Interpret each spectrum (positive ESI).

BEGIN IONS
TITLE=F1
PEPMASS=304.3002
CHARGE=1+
304.300 100 C21H38N+ precursor
212.236 25 C14H30N+
91.055 12 C7H7+
245.191 9
213.244 9
152.109 7
148.123 7
161.066 6
END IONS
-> Composition C21H38N+; not identified further. Elutes at 10.9 min.

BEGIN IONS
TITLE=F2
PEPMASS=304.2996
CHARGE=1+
304.303 100 C21H38N+ precursor
212.237 23 C14H30N+
91.054 10 C7H7+
213.242 7
261.156 4
END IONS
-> Benzododecinium, CCCCCCCCCCCC[N+](C)(C)Cc1ccccc1 or a close isomer (C21H38N, [M]+). Class: Benzene and substituted derivatives. Elutes at 11.4 min.
Chance of each structure for C21H38N [M]+: Benzododecinium, CCCCCCCCCCCC[N+](C)(C)Cc1ccccc1 (0.96); something else (0.04)

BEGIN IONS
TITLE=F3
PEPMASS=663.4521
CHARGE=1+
495.267 100 C30H40O4P+
663.455 62 C42H64O4P+ precursor
439.205 54 C26H32O4P+
496.270 39
607.391 25 C38H56O4P+
383.142 24 C22H24O4P+
551.327 20 C34H48O4P+
440.208 15
608.395 10
384.142 9
END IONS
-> [M+H]+ of Tris(2,4-di-tert-butylphenyl)phosphate (C42H63O4P); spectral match. O(c1ccc(C(C)(C)C)cc1C(C)(C)C)P(=O)(Oc1ccc(C(C)(C)C)cc1C(C)(C)C)Oc1ccc(C(C)(C)C)cc1C(C)(C)C. Elutes at 12.7 min.

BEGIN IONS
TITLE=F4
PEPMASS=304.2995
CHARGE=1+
304.302 100 C21H38N+ precursor
212.239 15 C14H30N+
91.055 10 C7H7+
213.241 6
202.873 4
92.063 4
END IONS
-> Benzododecinium, CCCCCCCCCCCC[N+](C)(C)Cc1ccccc1 or a close isomer (C21H38N, [M]+). Elutes at 13.1 min.
Chance of each structure for C21H38N [M]+: Benzododecinium, CCCCCCCCCCCC[N+](C)(C)Cc1ccccc1 (0.95); something else (0.05)

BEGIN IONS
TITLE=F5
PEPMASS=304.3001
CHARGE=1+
304.301 100 C21H38N+ precursor
212.238 10 C14H30N+
301.965 3
302.287 2
91.055 2 C7H7+
END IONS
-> Composition C21H38N+; not identified further. Elutes at 14.2 min.

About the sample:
Sample origin: Tunicata
Mass spectrometer: Bruker Maxis qTOF
Preparation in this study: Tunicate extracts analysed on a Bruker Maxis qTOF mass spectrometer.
Setting: South Africa marine collection
Material: tunicate extract
Method: Bruker Maxis qTOF
Data set: South African Tunicate Collection
